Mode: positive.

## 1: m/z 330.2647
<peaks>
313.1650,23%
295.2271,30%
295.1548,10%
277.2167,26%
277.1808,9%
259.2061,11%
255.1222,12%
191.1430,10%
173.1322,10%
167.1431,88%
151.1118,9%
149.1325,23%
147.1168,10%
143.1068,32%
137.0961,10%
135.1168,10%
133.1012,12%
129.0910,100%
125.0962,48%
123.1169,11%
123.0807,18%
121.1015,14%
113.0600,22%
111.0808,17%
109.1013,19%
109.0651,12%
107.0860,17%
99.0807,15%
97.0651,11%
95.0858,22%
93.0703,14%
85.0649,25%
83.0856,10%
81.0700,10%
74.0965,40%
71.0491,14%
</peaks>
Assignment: The ion is C18H36NO4+. Confidence 0.94. Retention 5.6 min.
Annotated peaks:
  295.2271: C18H31O3+ (loss of H2O + NH3)
  277.2167: C18H29O2+ (loss of 2 H2O + NH3)
  259.2061: C18H27O+ (loss of H9NO3)
  173.1322: C13H17+ (loss of C5H19NO4)
  167.1431: C11H19O+ (loss of C7H17NO3)
  151.1118: C10H15O+ (loss of C8H21NO3)
  149.1325: C11H17+ (loss of C7H19NO4)
  147.1168: C11H15+ (loss of C7H21NO4)
  143.1068: C8H15O2+ (loss of C10H21NO2)
  137.0961: C9H13O+ (loss of C9H23NO3)
  135.1168: C10H15+ (loss of C8H21NO4)
  133.1012: C10H13+ (loss of C8H23NO4)
  129.0910: C7H13O2+
  125.0962: C8H13O+
  123.1169: C9H15+
  123.0807: C8H11O+
  121.1015: C9H13+
  113.0600: C6H9O2+
  111.0808: C7H11O+
  109.1013: C8H13+
  109.0651: C7H9O+
  107.0860: C8H11+
  99.0807: C6H11O+
  97.0651: C6H9O+
  95.0858: C7H11+
  93.0703: C7H9+
  85.0649: C5H9O+
  83.0856: C6H11+
  81.0700: C6H9+
  71.0491: C4H7O+

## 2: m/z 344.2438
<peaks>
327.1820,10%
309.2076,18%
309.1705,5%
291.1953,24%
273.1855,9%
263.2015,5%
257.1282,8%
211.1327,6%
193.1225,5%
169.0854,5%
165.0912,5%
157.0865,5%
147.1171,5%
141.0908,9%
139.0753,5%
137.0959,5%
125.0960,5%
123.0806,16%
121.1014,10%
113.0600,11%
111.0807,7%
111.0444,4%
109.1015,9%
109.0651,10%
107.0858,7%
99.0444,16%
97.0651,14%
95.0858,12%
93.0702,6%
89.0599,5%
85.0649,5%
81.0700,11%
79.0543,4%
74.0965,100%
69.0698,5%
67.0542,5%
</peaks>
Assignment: The ion is C18H34NO5+. Confidence 1.00. Retention 5.7 min.
Annotated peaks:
  291.1953: C18H27O3+ (loss of 2 H2O + NH3)
  273.1855: C18H25O2+ (loss of H9NO3)
  263.2015: C17H27O2+ (loss of CH7NO3)
  211.1327: C12H19O3+ (loss of C6H15NO2)
  169.0854: C9H13O3+ (loss of C9H21NO2)
  165.0912: C10H13O2+ (loss of C8H21NO3)
  157.0865: C8H13O3+ (loss of C10H21NO2)
  147.1171: C11H15+ (loss of C7H19NO5)
  141.0908: C8H13O2+
  139.0753: C8H11O2+
  137.0959: C9H13O+
  125.0960: C8H13O+
  123.0806: C8H11O+
  121.1014: C9H13+
  113.0600: C6H9O2+
  111.0807: C7H11O+
  111.0444: C6H7O2+
  109.1015: C8H13+
  109.0651: C7H9O+
  107.0858: C8H11+
  99.0444: C5H7O2+
  97.0651: C6H9O+
  95.0858: C7H11+
  93.0702: C7H9+
  85.0649: C5H9O+
  81.0700: C6H9+
  79.0543: C6H7+
  69.0698: C5H9+
  67.0542: C5H7+

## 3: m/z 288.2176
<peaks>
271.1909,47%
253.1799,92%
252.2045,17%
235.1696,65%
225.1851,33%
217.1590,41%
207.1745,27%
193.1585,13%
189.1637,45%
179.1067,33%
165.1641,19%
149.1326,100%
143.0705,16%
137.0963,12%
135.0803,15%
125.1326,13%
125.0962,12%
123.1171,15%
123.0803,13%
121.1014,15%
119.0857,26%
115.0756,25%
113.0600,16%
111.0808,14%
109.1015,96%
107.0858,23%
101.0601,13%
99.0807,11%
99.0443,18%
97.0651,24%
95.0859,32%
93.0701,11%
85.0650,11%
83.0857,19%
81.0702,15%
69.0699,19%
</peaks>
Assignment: C15H30NO4+; most likely C15H26O4 as [M+NH4]+. No structure assigned. Confidence 0.99. Retention 5.7 min.
Annotated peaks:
  271.1909: C15H27O4+ (loss of NH3)
  253.1799: C15H25O3+ (loss of H2O + NH3)
  235.1696: C15H23O2+ (loss of 2 H2O + NH3)
  225.1851: C14H25O2+ (loss of CH5NO2)
  217.1590: C15H21O+ (loss of H9NO3)
  207.1745: C14H23O+ (loss of CH7NO3)
  193.1585: C13H21O+ (loss of C2H9NO3)
  189.1637: C14H21+ (loss of CH9NO4)
  165.1641: C12H21+ (loss of C3H9NO4)
  149.1326: C11H17+ (loss of C4H13NO4)
  143.0705: C7H11O3+ (loss of C8H19NO)
  137.0963: C9H13O+ (loss of C6H17NO3)
  135.0803: C9H11O+ (loss of C6H19NO3)
  125.1326: C9H17+ (loss of C6H13NO4)
  125.0962: C8H13O+ (loss of C7H17NO3)
  123.1171: C9H15+ (loss of C6H15NO4)
  123.0803: C8H11O+ (loss of C7H19NO3)
  121.1014: C9H13+ (loss of C6H17NO4)
  119.0857: C9H11+ (loss of C6H19NO4)
  115.0756: C6H11O2+ (loss of C9H19NO2)
  113.0600: C6H9O2+ (loss of C9H21NO2)
  111.0808: C7H11O+ (loss of C8H19NO3)
  109.1015: C8H13+ (loss of C7H17NO4)
  107.0858: C8H11+ (loss of C7H19NO4)
  101.0601: C5H9O2+ (loss of C10H21NO2)
  99.0807: C6H11O+ (loss of C9H19NO3)
  99.0443: C5H7O2+ (loss of C10H23NO2)
  97.0651: C6H9O+ (loss of C9H21NO3)
  95.0859: C7H11+ (loss of C8H19NO4)
  93.0701: C7H9+ (loss of C8H21NO4)
  85.0650: C5H9O+
  83.0857: C6H11+
  81.0702: C6H9+
  69.0699: C5H9+

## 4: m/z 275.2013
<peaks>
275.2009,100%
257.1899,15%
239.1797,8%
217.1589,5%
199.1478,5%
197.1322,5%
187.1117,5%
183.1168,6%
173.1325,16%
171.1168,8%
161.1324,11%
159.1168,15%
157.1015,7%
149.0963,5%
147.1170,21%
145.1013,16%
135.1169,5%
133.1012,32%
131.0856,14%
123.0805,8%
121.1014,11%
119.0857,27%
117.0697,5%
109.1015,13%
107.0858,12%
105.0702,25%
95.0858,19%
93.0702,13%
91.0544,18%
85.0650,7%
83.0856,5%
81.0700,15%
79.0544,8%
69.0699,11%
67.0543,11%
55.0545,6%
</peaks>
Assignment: The ion is C18H27O2+. Likely class: Fatty Acyls. Confidence 1.00. Retention 5.7 min.
Annotated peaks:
  275.2009: C18H27O2+ (precursor)
  257.1899: C18H25O+ (loss of H2O)
  239.1797: C18H23+ (loss of 2 H2O)
  217.1589: C15H21O+ (loss of C3H6O)
  199.1478: C15H19+ (loss of C3H8O2)
  197.1322: C15H17+ (loss of C3H10O2)
  187.1117: C13H15O+ (loss of C5H12O)
  173.1325: C13H17+ (loss of C5H10O2)
  171.1168: C13H15+ (loss of C5H12O2)
  161.1324: C12H17+ (loss of C6H10O2)
  159.1168: C12H15+ (loss of C6H12O2)
  157.1015: C12H13+ (loss of C6H14O2)
  149.0963: C10H13O+ (loss of C8H14O)
  147.1170: C11H15+ (loss of C7H12O2)
  145.1013: C11H13+ (loss of C7H14O2)
  135.1169: C10H15+ (loss of C8H12O2)
  133.1012: C10H13+ (loss of C8H14O2)
  131.0856: C10H11+ (loss of C8H16O2)
  123.0805: C8H11O+ (loss of C10H16O)
  121.1014: C9H13+ (loss of C9H14O2)
  119.0857: C9H11+ (loss of C9H16O2)
  117.0697: C9H9+ (loss of C9H18O2)
  109.1015: C8H13+ (loss of C10H14O2)
  107.0858: C8H11+ (loss of C10H16O2)
  105.0702: C8H9+ (loss of C10H18O2)
  95.0858: C7H11+ (loss of C11H16O2)
  93.0702: C7H9+ (loss of C11H18O2)
  91.0544: C7H7+ (loss of C11H20O2)
  85.0650: C5H9O+ (loss of C13H18O)
  83.0856: C6H11+ (loss of C12H16O2)
  81.0700: C6H9+ (loss of C12H18O2)
  79.0544: C6H7+ (loss of C12H20O2)
  69.0699: C5H9+
  67.0543: C5H7+
  55.0545: C4H7+

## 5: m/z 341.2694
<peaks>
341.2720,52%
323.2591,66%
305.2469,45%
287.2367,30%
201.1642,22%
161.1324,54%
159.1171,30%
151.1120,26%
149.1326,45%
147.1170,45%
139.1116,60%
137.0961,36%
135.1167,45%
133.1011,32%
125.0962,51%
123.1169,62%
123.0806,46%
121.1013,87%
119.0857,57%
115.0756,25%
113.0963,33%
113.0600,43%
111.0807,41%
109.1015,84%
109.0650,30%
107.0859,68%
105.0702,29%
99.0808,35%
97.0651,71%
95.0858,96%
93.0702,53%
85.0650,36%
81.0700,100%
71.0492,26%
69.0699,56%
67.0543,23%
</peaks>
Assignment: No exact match. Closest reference: FA 18:2;O ([M+H]+ 297.2424), shifted by +44.0262 (+C2H4O). That gives C20H36O4 ([M+H]+). The formula is firmer than the structure. Retention 5.7 min.
Annotated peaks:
  341.2720: C20H37O4+ (precursor)
  323.2591: C20H35O3+ (loss of H2O)
  305.2469: C20H33O2+ (loss of 2 H2O)
  287.2367: C20H31O+ (loss of 3 H2O)
  161.1324: C12H17+ (loss of C8H20O4)
  159.1171: C12H15+ (loss of C8H22O4)
  151.1120: C10H15O+ (loss of C10H22O3)
  149.1326: C11H17+ (loss of C9H20O4)
  147.1170: C11H15+ (loss of C9H22O4)
  139.1116: C9H15O+
  137.0961: C9H13O+
  135.1167: C10H15+
  133.1011: C10H13+
  125.0962: C8H13O+
  123.1169: C9H15+
  123.0806: C8H11O+
  121.1013: C9H13+
  119.0857: C9H11+
  115.0756: C6H11O2+
  113.0963: C7H13O+
  113.0600: C6H9O2+
  111.0807: C7H11O+
  109.1015: C8H13+
  107.0859: C8H11+
  105.0702: C8H9+
  99.0808: C6H11O+
  97.0651: C6H9O+
  95.0858: C7H11+
  93.0702: C7H9+
  85.0650: C5H9O+
  81.0700: C6H9+
  71.0492: C4H7O+
  69.0699: C5H9+
  67.0543: C5H7+

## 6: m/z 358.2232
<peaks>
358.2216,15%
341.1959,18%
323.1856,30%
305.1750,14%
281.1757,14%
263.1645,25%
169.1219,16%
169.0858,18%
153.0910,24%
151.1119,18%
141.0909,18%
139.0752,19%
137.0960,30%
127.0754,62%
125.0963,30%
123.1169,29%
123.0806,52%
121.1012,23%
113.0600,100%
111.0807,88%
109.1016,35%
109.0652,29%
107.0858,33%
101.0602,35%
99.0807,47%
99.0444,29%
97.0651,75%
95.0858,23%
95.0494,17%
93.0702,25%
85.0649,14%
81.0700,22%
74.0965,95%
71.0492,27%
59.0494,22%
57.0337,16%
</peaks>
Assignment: The ion is C18H32NO6+. Confidence 0.97. Retention 5.7 min.
Annotated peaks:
  358.2216: C18H32NO6+ (precursor)
  341.1959: C18H29O6+ (loss of NH3)
  323.1856: C18H27O5+ (loss of H2O + NH3)
  305.1750: C18H25O4+ (loss of 2 H2O + NH3)
  281.1757: C16H25O4+ (loss of C2H7NO2)
  263.1645: C16H23O3+ (loss of C2H9NO3)
  169.1219: C10H17O2+ (loss of C8H15NO4)
  169.0858: C9H13O3+ (loss of C9H19NO3)
  153.0910: C9H13O2+
  151.1119: C10H15O+
  141.0909: C8H13O2+
  139.0752: C8H11O2+
  137.0960: C9H13O+
  127.0754: C7H11O2+
  125.0963: C8H13O+
  123.1169: C9H15+
  123.0806: C8H11O+
  121.1012: C9H13+
  113.0600: C6H9O2+
  111.0807: C7H11O+
  109.1016: C8H13+
  109.0652: C7H9O+
  107.0858: C8H11+
  101.0602: C5H9O2+
  99.0807: C6H11O+
  99.0444: C5H7O2+
  97.0651: C6H9O+
  95.0858: C7H11+
  95.0494: C6H7O+
  93.0702: C7H9+
  85.0649: C5H9O+
  81.0700: C6H9+
  71.0492: C4H7O+
  59.0494: C3H7O+
  57.0337: C3H5O+

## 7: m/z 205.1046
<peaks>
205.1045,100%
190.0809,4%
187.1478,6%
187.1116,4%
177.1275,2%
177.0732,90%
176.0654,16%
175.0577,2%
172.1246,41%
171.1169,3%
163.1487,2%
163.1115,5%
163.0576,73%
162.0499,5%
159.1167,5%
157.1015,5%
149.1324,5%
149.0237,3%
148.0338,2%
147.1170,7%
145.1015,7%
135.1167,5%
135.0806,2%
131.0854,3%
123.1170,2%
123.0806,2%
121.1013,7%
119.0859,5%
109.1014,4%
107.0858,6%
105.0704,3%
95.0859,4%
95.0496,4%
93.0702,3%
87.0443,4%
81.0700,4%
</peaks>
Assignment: The ion is C13H17S+. Confidence 0.99. Retention 5.8 min.
Annotated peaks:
  205.1045: C13H17S+ (precursor)
  177.0732: C11H13S+ (loss of C2H4)
  176.0654: C11H12S+•
  172.1246: C13H16+•
  163.0576: C10H11S+ (loss of C3H6)
  159.1167: C12H15+ (loss of CH2S)
  157.1015: C12H13+ (loss of CH4S)
  147.1170: C11H15+ (loss of C2H2S)
  145.1015: C11H13+ (loss of C2H4S)
  135.1167: C10H15+ (loss of C3H2S)
  121.1013: C9H13+ (loss of C4H4S)
  119.0859: C9H11+ (loss of C4H6S)
  109.1014: C8H13+ (loss of C5H4S)
  107.0858: C8H11+ (loss of C5H6S)
  81.0700: C6H9+ (loss of C7H8S)

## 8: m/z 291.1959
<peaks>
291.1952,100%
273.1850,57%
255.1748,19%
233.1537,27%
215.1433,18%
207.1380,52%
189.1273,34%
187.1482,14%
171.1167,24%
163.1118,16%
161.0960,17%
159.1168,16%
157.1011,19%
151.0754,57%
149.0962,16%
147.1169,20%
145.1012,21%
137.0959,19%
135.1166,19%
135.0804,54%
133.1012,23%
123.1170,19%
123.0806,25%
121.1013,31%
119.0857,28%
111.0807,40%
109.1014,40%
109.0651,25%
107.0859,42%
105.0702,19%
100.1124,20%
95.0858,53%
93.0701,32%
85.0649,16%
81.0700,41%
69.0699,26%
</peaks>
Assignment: The ion is C18H27O3+. Confidence 0.99. Retention 5.8 min.
Annotated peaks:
  291.1952: C18H27O3+ (precursor)
  273.1850: C18H25O2+ (loss of H2O)
  255.1748: C18H23O+ (loss of 2 H2O)
  233.1537: C15H21O2+ (loss of C3H6O)
  215.1433: C15H19O+ (loss of C3H8O2)
  207.1380: C13H19O2+ (loss of C5H8O)
  189.1273: C13H17O+ (loss of C5H10O2)
  187.1482: C14H19+ (loss of C4H8O3)
  171.1167: C13H15+ (loss of C5H12O3)
  163.1118: C11H15O+ (loss of C7H12O2)
  161.0960: C11H13O+ (loss of C7H14O2)
  159.1168: C12H15+ (loss of C6H12O3)
  157.1011: C12H13+ (loss of C6H14O3)
  151.0754: C9H11O2+ (loss of C9H16O)
  149.0962: C10H13O+ (loss of C8H14O2)
  147.1169: C11H15+ (loss of C7H12O3)
  145.1012: C11H13+ (loss of C7H14O3)
  137.0959: C9H13O+ (loss of C9H14O2)
  135.1166: C10H15+ (loss of C8H12O3)
  135.0804: C9H11O+ (loss of C9H16O2)
  133.1012: C10H13+ (loss of C8H14O3)
  123.1170: C9H15+ (loss of C9H12O3)
  123.0806: C8H11O+ (loss of C10H16O2)
  121.1013: C9H13+ (loss of C9H14O3)
  119.0857: C9H11+ (loss of C9H16O3)
  111.0807: C7H11O+ (loss of C11H16O2)
  109.1014: C8H13+ (loss of C10H14O3)
  109.0651: C7H9O+ (loss of C11H18O2)
  107.0859: C8H11+ (loss of C10H16O3)
  105.0702: C8H9+ (loss of C10H18O3)
  95.0858: C7H11+ (loss of C11H16O3)
  93.0701: C7H9+ (loss of C11H18O3)
  85.0649: C5H9O+
  81.0700: C6H9+
  69.0699: C5H9+

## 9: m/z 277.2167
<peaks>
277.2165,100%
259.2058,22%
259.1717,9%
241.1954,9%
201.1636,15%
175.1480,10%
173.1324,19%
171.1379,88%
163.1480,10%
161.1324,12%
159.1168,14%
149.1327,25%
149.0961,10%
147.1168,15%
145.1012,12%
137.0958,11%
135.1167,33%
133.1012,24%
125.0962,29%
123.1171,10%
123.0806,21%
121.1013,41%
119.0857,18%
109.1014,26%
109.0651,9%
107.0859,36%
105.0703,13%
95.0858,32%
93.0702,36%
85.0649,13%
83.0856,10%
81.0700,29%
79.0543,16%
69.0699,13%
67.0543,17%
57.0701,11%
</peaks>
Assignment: The ion is C18H29O2+. Possibly formed in the source. Confidence 1.00. Retention 5.8 min.
Annotated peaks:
  277.2165: C18H29O2+ (precursor)
  259.2058: C18H27O+ (loss of H2O)
  241.1954: C18H25+ (loss of 2 H2O)
  201.1636: C15H21+ (loss of C3H8O2)
  175.1480: C13H19+ (loss of C5H10O2)
  173.1324: C13H17+ (loss of C5H12O2)
  171.1379: C10H19O2+ (loss of C8H10)
  163.1480: C12H19+ (loss of C6H10O2)
  161.1324: C12H17+ (loss of C6H12O2)
  159.1168: C12H15+ (loss of C6H14O2)
  149.1327: C11H17+ (loss of C7H12O2)
  149.0961: C10H13O+ (loss of C8H16O)
  147.1168: C11H15+ (loss of C7H14O2)
  145.1012: C11H13+ (loss of C7H16O2)
  137.0958: C9H13O+ (loss of C9H16O)
  135.1167: C10H15+ (loss of C8H14O2)
  133.1012: C10H13+ (loss of C8H16O2)
  125.0962: C8H13O+ (loss of C10H16O)
  123.1171: C9H15+ (loss of C9H14O2)
  123.0806: C8H11O+ (loss of C10H18O)
  121.1013: C9H13+ (loss of C9H16O2)
  119.0857: C9H11+ (loss of C9H18O2)
  109.1014: C8H13+ (loss of C10H16O2)
  109.0651: C7H9O+ (loss of C11H20O)
  107.0859: C8H11+ (loss of C10H18O2)
  105.0703: C8H9+ (loss of C10H20O2)
  95.0858: C7H11+ (loss of C11H18O2)
  93.0702: C7H9+ (loss of C11H20O2)
  85.0649: C5H9O+ (loss of C13H20O)
  83.0856: C6H11+ (loss of C12H18O2)
  81.0700: C6H9+ (loss of C12H20O2)
  79.0543: C6H7+ (loss of C12H22O2)
  69.0699: C5H9+
  67.0543: C5H7+
  57.0701: C4H9+

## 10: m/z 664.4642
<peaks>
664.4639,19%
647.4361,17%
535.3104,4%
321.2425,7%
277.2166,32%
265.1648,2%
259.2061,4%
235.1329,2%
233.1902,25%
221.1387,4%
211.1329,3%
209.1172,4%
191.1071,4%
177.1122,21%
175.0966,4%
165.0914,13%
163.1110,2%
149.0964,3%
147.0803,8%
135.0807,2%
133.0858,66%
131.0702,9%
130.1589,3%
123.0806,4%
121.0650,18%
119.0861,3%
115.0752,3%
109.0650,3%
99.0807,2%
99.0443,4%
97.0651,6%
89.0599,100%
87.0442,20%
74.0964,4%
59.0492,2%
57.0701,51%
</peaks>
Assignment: Level 3: related to the [M+NH4]+ ion of Nonoxynol-9, CCCCCCCCCc1ccc(OCCOCCOCCOCCOCCOCCOCCOCCOCCO)cc1, with +CH2O (+30.0106 Da). Likely C34H62O11, observed as [M+NH4]+. The link is tentative. Retention 5.8 min.
Annotated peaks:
  664.4639: C34H66NO11+ (precursor)
  647.4361: C34H63O11+ (loss of NH3)
  321.2425: C20H33O3+
  277.2166: C18H29O2+
  221.1387: C10H21O5+
  211.1329: C12H19O3+
  209.1172: C12H17O3+
  191.1071: C12H15O2+
  177.1122: C8H17O4+
  175.0966: C8H15O4+
  165.0914: C10H13O2+
  163.1110: C11H15O+
  149.0964: C10H13O+
  147.0803: C10H11O+
  135.0807: C9H11O+
  133.0858: C6H13O3+
  131.0702: C6H11O3+
  123.0806: C8H11O+
  121.0650: C8H9O+
  119.0861: C9H11+
  89.0599: C4H9O2+
  87.0442: C4H7O2+
  57.0701: C4H9+

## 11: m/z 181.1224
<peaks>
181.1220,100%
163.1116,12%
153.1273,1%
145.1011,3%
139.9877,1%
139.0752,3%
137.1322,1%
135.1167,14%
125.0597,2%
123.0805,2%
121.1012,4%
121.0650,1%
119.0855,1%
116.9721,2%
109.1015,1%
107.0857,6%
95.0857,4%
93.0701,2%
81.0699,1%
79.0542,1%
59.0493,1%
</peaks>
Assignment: Putatively Dihydroactinidiolide (C11H16O2, [M+H]+): CC1(C)CCCC2(C)OC(=O)C=C12. Retention 5.8 min.
Annotated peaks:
  181.1220: C11H17O2+ (precursor)
  163.1116: C11H15O+ (loss of H2O)
  153.1273: C10H17O+ (loss of CO)
  145.1011: C11H13+ (loss of 2 H2O)
  139.0752: C8H11O2+ (loss of C3H6)
  137.1322: C10H17+ (loss of CO2)
  135.1167: C10H15+ (loss of CH2O2)
  125.0597: C7H9O2+ (loss of C4H8)
  123.0805: C8H11O+ (loss of C3H6O)
  121.1012: C9H13+ (loss of C2H4O2)
  119.0855: C9H11+ (loss of C2H6O2)
  109.1015: C8H13+ (loss of C3H4O2)
  107.0857: C8H11+ (loss of C3H6O2)
  95.0857: C7H11+ (loss of C4H6O2)
  93.0701: C7H9+ (loss of C4H8O2)
  81.0699: C6H9+ (loss of C5H8O2)
  59.0493: C3H7O+ (loss of C8H10O)

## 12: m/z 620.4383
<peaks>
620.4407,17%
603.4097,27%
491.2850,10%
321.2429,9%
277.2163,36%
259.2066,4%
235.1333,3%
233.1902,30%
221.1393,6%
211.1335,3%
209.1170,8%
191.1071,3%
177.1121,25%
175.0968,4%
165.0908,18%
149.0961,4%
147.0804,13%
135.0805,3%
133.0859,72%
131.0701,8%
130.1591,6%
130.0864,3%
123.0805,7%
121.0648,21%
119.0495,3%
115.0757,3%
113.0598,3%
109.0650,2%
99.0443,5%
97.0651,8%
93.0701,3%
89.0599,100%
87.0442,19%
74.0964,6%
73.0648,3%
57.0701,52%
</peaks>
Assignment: The ion is C32H62NO10+. Confidence 1.00. Retention 5.8 min.
Annotated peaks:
  620.4407: C32H62NO10+ (precursor)
  603.4097: C32H59O10+ (loss of NH3)
  491.2850: C24H43O10+ (loss of C8H19N)
  321.2429: C20H33O3+
  277.2163: C18H29O2+
  233.1902: C16H25O+
  221.1393: C10H21O5+
  209.1170: C12H17O3+
  177.1121: C8H17O4+
  165.0908: C10H13O2+
  147.0804: C10H11O+
  133.0859: C6H13O3+
  131.0701: C6H11O3+
  123.0805: C8H11O+
  121.0648: C8H9O+
  99.0443: C5H7O2+
  97.0651: C6H9O+
  89.0599: C4H9O2+
  87.0442: C4H7O2+
  57.0701: C4H9+

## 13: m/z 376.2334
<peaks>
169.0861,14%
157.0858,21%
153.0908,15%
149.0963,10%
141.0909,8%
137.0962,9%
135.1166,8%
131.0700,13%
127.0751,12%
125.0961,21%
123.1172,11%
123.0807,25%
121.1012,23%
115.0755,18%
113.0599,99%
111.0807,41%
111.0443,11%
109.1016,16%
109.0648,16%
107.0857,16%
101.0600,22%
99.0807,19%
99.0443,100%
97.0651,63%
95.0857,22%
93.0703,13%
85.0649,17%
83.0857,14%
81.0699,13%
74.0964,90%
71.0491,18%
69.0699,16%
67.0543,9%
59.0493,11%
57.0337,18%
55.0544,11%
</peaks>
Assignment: The ion is C18H34NO7+. Confidence 0.94. Retention 5.8 min.
Annotated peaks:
  169.0861: C9H13O3+
  157.0858: C8H13O3+
  153.0908: C9H13O2+
  149.0963: C10H13O+
  141.0909: C8H13O2+
  137.0962: C9H13O+
  135.1166: C10H15+
  131.0700: C6H11O3+
  127.0751: C7H11O2+
  125.0961: C8H13O+
  123.1172: C9H15+
  123.0807: C8H11O+
  121.1012: C9H13+
  115.0755: C6H11O2+
  113.0599: C6H9O2+
  111.0807: C7H11O+
  111.0443: C6H7O2+
  109.1016: C8H13+
  109.0648: C7H9O+
  107.0857: C8H11+
  101.0600: C5H9O2+
  99.0807: C6H11O+
  99.0443: C5H7O2+
  97.0651: C6H9O+
  95.0857: C7H11+
  93.0703: C7H9+
  85.0649: C5H9O+
  83.0857: C6H11+
  81.0699: C6H9+
  71.0491: C4H7O+
  69.0699: C5H9+
  67.0543: C5H7+
  59.0493: C3H7O+
  57.0337: C3H5O+
  55.0544: C4H7+

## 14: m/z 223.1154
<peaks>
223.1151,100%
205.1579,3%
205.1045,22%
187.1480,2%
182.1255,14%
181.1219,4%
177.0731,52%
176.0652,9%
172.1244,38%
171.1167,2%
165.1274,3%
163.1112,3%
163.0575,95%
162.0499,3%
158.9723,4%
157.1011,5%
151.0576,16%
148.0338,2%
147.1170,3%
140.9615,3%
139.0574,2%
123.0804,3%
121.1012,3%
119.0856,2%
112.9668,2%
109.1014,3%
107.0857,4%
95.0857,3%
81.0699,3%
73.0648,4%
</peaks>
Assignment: Ion formula probably C13H19OS+. Confidence 0.82. Retention 5.8 min.
Annotated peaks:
  223.1151: C13H19OS+ (precursor)
  205.1045: C13H17S+ (loss of H2O)
  177.0731: C11H13S+ (loss of C2H6O)
  172.1244: C13H16+•
  163.0575: C10H11S+ (loss of C3H8O)
  157.1011: C12H13+ (loss of CH6OS)
  151.0576: C9H11S+ (loss of C4H8O)
  107.0857: C8H11+ (loss of C5H8OS)
  73.0648: C4H9O+ (loss of C9H10S)

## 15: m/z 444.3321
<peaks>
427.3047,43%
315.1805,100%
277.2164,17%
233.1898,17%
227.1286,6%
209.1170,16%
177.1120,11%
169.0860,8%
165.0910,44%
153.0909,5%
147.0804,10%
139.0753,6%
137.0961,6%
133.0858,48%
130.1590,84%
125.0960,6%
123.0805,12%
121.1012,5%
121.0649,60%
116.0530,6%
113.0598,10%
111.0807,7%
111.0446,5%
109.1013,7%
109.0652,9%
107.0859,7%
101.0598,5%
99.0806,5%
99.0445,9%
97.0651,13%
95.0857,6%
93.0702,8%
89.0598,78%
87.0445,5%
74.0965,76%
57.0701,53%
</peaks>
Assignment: The ion is C24H46NO6+. Confidence 0.98. Retention 5.8 min.
Annotated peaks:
  427.3047: C24H43O6+ (loss of NH3)
  315.1805: C16H27O6+ (loss of C8H19N)
  233.1898: C16H25O+
  227.1286: C12H19O4+
  209.1170: C12H17O3+
  169.0860: C9H13O3+
  165.0910: C10H13O2+
  153.0909: C9H13O2+
  147.0804: C10H11O+
  139.0753: C8H11O2+
  137.0961: C9H13O+
  125.0960: C8H13O+
  123.0805: C8H11O+
  121.1012: C9H13+
  121.0649: C8H9O+
  113.0598: C6H9O2+
  111.0807: C7H11O+
  111.0446: C6H7O2+
  109.1013: C8H13+
  109.0652: C7H9O+
  107.0859: C8H11+
  101.0598: C5H9O2+
  99.0806: C6H11O+
  99.0445: C5H7O2+
  97.0651: C6H9O+
  95.0857: C7H11+
  93.0702: C7H9+
  87.0445: C4H7O2+
  57.0701: C4H9+

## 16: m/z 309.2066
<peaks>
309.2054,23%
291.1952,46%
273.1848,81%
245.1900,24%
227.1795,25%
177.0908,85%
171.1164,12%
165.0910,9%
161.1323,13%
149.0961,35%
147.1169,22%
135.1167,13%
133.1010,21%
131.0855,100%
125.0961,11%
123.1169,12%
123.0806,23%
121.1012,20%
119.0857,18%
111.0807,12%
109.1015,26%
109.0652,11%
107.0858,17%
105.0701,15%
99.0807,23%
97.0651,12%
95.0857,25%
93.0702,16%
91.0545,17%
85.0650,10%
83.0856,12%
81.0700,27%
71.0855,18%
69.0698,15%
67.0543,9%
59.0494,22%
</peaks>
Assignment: The ion is C18H29O4+. Confidence 0.99. Retention 5.8 min.
Possible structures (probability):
  CCCCCC(=O)CCC1C(O)CC(O)C1CC=CCC(=O)O as [M+H-H2O]+: 0.22
  CCCCCC(=O)CCC1C(=O)CCC1CC=CCC(=O)O as [M+H]+ (in silico): 0.04
  not listed: 0.74
Annotated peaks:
  309.2054: C18H29O4+ (precursor)
  291.1952: C18H27O3+ (loss of H2O)
  273.1848: C18H25O2+ (loss of 2 H2O)
  245.1900: C17H25O+ (loss of CH2O2 + H2O)
  227.1795: C17H23+ (loss of CH6O4)
  177.0908: C11H13O2+ (loss of C7H16O2)
  165.0910: C10H13O2+ (loss of C8H16O2)
  161.1323: C12H17+ (loss of C6H12O4)
  149.0961: C10H13O+ (loss of C8H16O3)
  147.1169: C11H15+ (loss of C7H14O4)
  135.1167: C10H15+ (loss of C8H14O4)
  133.1010: C10H13+ (loss of C8H16O4)
  131.0855: C10H11+ (loss of C8H18O4)
  125.0961: C8H13O+ (loss of C10H16O3)
  123.1169: C9H15+ (loss of C9H14O4)
  123.0806: C8H11O+ (loss of C10H18O3)
  121.1012: C9H13+ (loss of C9H16O4)
  119.0857: C9H11+ (loss of C9H18O4)
  111.0807: C7H11O+ (loss of C11H18O3)
  109.1015: C8H13+
  109.0652: C7H9O+
  107.0858: C8H11+
  105.0701: C8H9+
  99.0807: C6H11O+
  97.0651: C6H9O+
  95.0857: C7H11+
  93.0702: C7H9+
  91.0545: C7H7+
  85.0650: C5H9O+
  83.0856: C6H11+
  81.0700: C6H9+
  71.0855: C5H11+
  69.0698: C5H9+
  67.0543: C5H7+
  59.0494: C3H7O+

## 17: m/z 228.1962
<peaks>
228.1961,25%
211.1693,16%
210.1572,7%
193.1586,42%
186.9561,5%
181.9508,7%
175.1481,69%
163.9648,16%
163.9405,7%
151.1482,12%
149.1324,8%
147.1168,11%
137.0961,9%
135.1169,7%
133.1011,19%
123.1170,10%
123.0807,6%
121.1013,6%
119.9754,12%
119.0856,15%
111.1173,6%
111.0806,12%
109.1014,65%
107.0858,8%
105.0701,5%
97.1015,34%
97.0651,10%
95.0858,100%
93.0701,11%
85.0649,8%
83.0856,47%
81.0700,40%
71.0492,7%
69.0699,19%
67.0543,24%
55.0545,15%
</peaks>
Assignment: The ion is C13H26NO2+. Confidence 1.00. Retention 5.9 min.
Annotated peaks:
  228.1961: C13H26NO2+ (precursor)
  211.1693: C13H23O2+ (loss of NH3)
  193.1586: C13H21O+ (loss of H2O + NH3)
  175.1481: C13H19+ (loss of 2 H2O + NH3)
  151.1482: C11H19+ (loss of C2H7NO2)
  149.1324: C11H17+ (loss of C2H9NO2)
  147.1168: C11H15+ (loss of C2H11NO2)
  135.1169: C10H15+ (loss of C3H11NO2)
  133.1011: C10H13+ (loss of C3H13NO2)
  123.1170: C9H15+ (loss of C4H11NO2)
  123.0807: C8H11O+ (loss of C5H15NO)
  121.1013: C9H13+ (loss of C4H13NO2)
  119.0856: C9H11+ (loss of C4H15NO2)
  111.1173: C8H15+ (loss of C5H11NO2)
  111.0806: C7H11O+ (loss of C6H15NO)
  109.1014: C8H13+ (loss of C5H13NO2)
  107.0858: C8H11+ (loss of C5H15NO2)
  105.0701: C8H9+ (loss of C5H17NO2)
  97.1015: C7H13+ (loss of C6H13NO2)
  97.0651: C6H9O+ (loss of C7H17NO)
  95.0858: C7H11+ (loss of C6H15NO2)
  93.0701: C7H9+ (loss of C6H17NO2)
  85.0649: C5H9O+ (loss of C8H17NO)
  83.0856: C6H11+ (loss of C7H15NO2)
  81.0700: C6H9+ (loss of C7H17NO2)
  71.0492: C4H7O+ (loss of C9H19NO)
  69.0699: C5H9+ (loss of C8H17NO2)
  67.0543: C5H7+ (loss of C8H19NO2)
  55.0545: C4H7+ (loss of C9H19NO2)

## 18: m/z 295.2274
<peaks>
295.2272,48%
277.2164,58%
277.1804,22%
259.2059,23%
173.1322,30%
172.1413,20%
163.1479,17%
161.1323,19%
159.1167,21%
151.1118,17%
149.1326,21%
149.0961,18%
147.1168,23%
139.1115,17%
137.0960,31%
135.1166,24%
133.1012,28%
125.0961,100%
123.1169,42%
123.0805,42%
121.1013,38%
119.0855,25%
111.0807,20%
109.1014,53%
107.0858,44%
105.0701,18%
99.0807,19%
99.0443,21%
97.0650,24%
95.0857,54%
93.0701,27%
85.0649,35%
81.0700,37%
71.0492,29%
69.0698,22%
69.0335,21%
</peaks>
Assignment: The ion is C18H31O3+. Confidence 1.00. Retention 5.9 min.
Annotated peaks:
  295.2272: C18H31O3+ (precursor)
  277.2164: C18H29O2+ (loss of H2O)
  259.2059: C18H27O+ (loss of 2 H2O)
  163.1479: C12H19+ (loss of C6H12O3)
  161.1323: C12H17+ (loss of C6H14O3)
  159.1167: C12H15+ (loss of C6H16O3)
  151.1118: C10H15O+ (loss of C8H16O2)
  149.1326: C11H17+ (loss of C7H14O3)
  149.0961: C10H13O+ (loss of C8H18O2)
  147.1168: C11H15+ (loss of C7H16O3)
  139.1115: C9H15O+ (loss of C9H16O2)
  137.0960: C9H13O+ (loss of C9H18O2)
  135.1166: C10H15+ (loss of C8H16O3)
  133.1012: C10H13+ (loss of C8H18O3)
  125.0961: C8H13O+ (loss of C10H18O2)
  123.1169: C9H15+ (loss of C9H16O3)
  123.0805: C8H11O+ (loss of C10H20O2)
  121.1013: C9H13+ (loss of C9H18O3)
  119.0855: C9H11+ (loss of C9H20O3)
  111.0807: C7H11O+ (loss of C11H20O2)
  109.1014: C8H13+ (loss of C10H18O3)
  107.0858: C8H11+ (loss of C10H20O3)
  105.0701: C8H9+ (loss of C10H22O3)
  99.0807: C6H11O+ (loss of C12H20O2)
  99.0443: C5H7O2+ (loss of C13H24O)
  97.0650: C6H9O+ (loss of C12H22O2)
  95.0857: C7H11+
  93.0701: C7H9+
  85.0649: C5H9O+
  81.0700: C6H9+
  71.0492: C4H7O+
  69.0698: C5H9+
  69.0335: C4H5O+

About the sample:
Species named by the depositors: Cyanobacteria
MS platform: Q Exactive
Study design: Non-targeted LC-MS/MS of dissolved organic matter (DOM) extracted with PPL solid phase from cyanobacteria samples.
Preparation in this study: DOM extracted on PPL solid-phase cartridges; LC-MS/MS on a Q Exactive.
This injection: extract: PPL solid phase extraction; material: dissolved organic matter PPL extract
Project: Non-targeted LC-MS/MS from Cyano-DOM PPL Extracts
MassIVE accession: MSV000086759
